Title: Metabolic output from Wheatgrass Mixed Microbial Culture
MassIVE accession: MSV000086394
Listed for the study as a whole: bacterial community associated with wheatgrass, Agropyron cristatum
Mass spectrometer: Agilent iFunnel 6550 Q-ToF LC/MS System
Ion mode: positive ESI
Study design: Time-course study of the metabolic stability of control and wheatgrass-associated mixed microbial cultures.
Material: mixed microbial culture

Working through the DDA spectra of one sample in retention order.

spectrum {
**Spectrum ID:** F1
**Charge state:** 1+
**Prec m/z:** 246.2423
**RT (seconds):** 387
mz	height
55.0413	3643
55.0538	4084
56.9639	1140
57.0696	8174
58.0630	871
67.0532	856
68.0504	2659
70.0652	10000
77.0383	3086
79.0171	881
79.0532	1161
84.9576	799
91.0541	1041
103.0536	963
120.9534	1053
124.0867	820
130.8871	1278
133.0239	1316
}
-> Ion formula C14H32NO2+; adduct and structure open.
Annotated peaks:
- 55.0538 = C4H7+ (C10H25NO2 lost)
- 57.0696 = C4H9+ (C10H23NO2 lost)
- 67.0532 = C5H7+ (C9H25NO2 lost)
- 70.0652 = C4H8N+ (C10H24O2 lost)
- 79.0532 = C6H7+ (C8H25NO2 lost)
Candidates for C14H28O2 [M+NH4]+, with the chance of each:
- Ethyl dodecanoate, CCCCCCCCCCCC(=O)OCC: 0.30
- Hexyl octanoate, CCCCCCCC(=O)OCCCCCC: 0.16
- Heptyl heptanoate, CCCCCCCOC(=O)CCCCCC: 0.07
- something else: 0.47

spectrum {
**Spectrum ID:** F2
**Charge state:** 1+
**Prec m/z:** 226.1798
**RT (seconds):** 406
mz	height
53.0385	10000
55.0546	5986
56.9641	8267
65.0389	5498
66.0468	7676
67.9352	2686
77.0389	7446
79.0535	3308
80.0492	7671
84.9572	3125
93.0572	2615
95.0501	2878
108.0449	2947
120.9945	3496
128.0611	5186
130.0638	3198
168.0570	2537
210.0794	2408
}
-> Ion formula C13H24NO2+; adduct and structure open.
Annotated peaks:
- 53.0385 = C4H5+ (C9H19NO2 lost)
- 55.0546 = C4H7+ (C9H17NO2 lost)
- 65.0389 = C5H5+ (C8H19NO2 lost)
- 77.0389 = C6H5+ (C7H19NO2 lost)
- 79.0535 = C6H7+ (C7H17NO2 lost)
- 80.0492 = C5H6N+ (C8H18O2 lost)
- 93.0572 = C6H7N+•
- 108.0449 = C6H6NO+ (C7H18O lost)

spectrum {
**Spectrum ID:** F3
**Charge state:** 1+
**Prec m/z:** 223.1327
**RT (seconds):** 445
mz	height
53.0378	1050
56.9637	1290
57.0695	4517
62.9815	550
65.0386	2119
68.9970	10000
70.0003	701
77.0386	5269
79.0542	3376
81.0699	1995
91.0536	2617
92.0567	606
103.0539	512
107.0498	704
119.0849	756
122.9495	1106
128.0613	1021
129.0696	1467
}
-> Ion C13H19O3+, likely [M+H]+ of C13H18O3; structure open.
Annotated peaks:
- 53.0378 = C4H5+ (C9H14O3 lost)
- 57.0695 = C4H9+ (C9H10O3 lost)
- 65.0386 = C5H5+ (C8H14O3 lost)
- 68.9970 = C3HO2+ (C10H18O lost)
- 77.0386 = C6H5+ (C7H14O3 lost)
- 79.0542 = C6H7+ (C7H12O3 lost)
- 81.0699 = C6H9+ (C7H10O3 lost)
- 91.0536 = C7H7+ (C6H12O3 lost)
- 103.0539 = C8H7+ (C5H12O3 lost)
- 107.0498 = C7H7O+ (C6H12O2 lost)
- 119.0849 = C9H11+ (C4H8O3 lost)
- 128.0613 = C10H8+•
- 129.0696 = C10H9+ (C3H10O3 lost)

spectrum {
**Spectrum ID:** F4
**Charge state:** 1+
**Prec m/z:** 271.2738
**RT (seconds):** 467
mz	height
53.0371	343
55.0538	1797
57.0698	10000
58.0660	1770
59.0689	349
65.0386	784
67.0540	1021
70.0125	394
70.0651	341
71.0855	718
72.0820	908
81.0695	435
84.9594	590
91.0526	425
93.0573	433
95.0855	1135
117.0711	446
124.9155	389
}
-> Ion C16H35N2O+, likely [M+H]+ of C16H34N2O; structure open.
Annotated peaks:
- 55.0538 = C4H7+
- 57.0698 = C4H9+
- 58.0660 = C3H8N+
- 65.0386 = C5H5+
- 67.0540 = C5H7+
- 71.0855 = C5H11+
- 81.0695 = C6H9+ (C10H26N2O lost)
- 95.0855 = C7H11+ (C9H24N2O lost)

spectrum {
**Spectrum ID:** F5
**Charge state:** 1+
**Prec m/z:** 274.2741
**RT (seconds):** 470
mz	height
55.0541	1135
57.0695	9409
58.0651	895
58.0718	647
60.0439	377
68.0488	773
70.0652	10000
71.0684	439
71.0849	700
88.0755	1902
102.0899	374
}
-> Ion formula C16H36NO2+; adduct and structure open.
Annotated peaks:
- 55.0541 = C4H7+
- 57.0695 = C4H9+
- 58.0651 = C3H8N+
- 68.0488 = C4H6N+
- 70.0652 = C4H8N+
- 71.0849 = C5H11+
- 88.0755 = C4H10NO+ (C12H26O lost)
Candidates, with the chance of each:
- Lauryldiethanolamine, CCCCCCCCCCCCN(CCO)CCO as [M+H]+: 0.33
- 2-[2-ethyldecyl(2-hydroxyethyl)amino]ethanol, CCCCCCCCC(CC)CN(CCO)CCO as [M+H]+: 0.05
- Palmitic acid, CCCCCCCCCCCCCCCC(=O)O as [M+NH4]+: 0.04
- something else: 0.58

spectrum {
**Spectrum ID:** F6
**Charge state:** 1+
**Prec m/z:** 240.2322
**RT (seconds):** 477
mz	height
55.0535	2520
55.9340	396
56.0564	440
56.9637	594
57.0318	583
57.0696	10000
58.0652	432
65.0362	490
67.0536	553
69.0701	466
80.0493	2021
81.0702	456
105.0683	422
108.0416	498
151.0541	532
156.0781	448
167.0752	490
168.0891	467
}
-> Ion formula C15H30NO+; adduct and structure open.
Annotated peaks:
- 55.0535 = C4H7+ (C11H23NO lost)
- 57.0696 = C4H9+ (C11H21NO lost)
- 58.0652 = C3H8N+ (C12H22O lost)
- 67.0536 = C5H7+ (C10H23NO lost)
- 69.0701 = C5H9+ (C10H21NO lost)
- 80.0493 = C5H6N+ (C10H24O lost)
- 81.0702 = C6H9+ (C9H21NO lost)

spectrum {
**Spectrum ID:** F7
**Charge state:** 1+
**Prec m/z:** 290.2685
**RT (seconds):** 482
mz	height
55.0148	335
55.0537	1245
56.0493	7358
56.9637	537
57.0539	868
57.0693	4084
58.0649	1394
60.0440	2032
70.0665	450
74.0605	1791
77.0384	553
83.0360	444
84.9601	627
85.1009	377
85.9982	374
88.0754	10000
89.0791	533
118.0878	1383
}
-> Ion formula C16H36NO3+; adduct and structure open.
Annotated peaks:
- 55.0537 = C4H7+
- 56.0493 = C3H6N+
- 57.0693 = C4H9+
- 58.0649 = C3H8N+
- 60.0440 = C2H6NO+
- 74.0605 = C3H8NO+
- 77.0384 = C6H5+
- 88.0754 = C4H10NO+
Candidates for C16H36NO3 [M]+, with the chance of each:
- dodecyl-hydroxy-bis(2-hydroxyethyl)azanium, CCCCCCCCCCCC[N+](O)(CCO)CCO: 0.30
- something else: 0.70

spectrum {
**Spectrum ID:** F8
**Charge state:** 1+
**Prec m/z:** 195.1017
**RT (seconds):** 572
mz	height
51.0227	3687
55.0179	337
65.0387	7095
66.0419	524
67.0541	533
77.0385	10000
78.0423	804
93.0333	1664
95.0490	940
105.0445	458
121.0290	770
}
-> Ion C11H15O3+, likely [M+H]+ of C11H14O3; structure open.
Annotated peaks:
- 51.0227 = C4H3+ (C7H12O3 lost)
- 65.0387 = C5H5+ (C6H10O3 lost)
- 67.0541 = C5H7+ (C6H8O3 lost)
- 77.0385 = C6H5+ (C5H10O3 lost)
- 93.0333 = C6H5O+ (C5H10O2 lost)
- 95.0490 = C6H7O+ (C5H8O2 lost)
- 121.0290 = C7H5O2+ (C4H10O lost)
Candidates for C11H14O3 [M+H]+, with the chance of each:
- Butyl paraben, CCCCOC(=O)c1ccc(O)cc1: 0.37
- Ethyl 4-ethoxybenzoate, CCOC(=O)c1ccc(OCC)cc1: 0.18
- 4-Butoxybenzoic acid, CCCCOc1ccc(C(=O)O)cc1: 0.09
- something else: 0.36
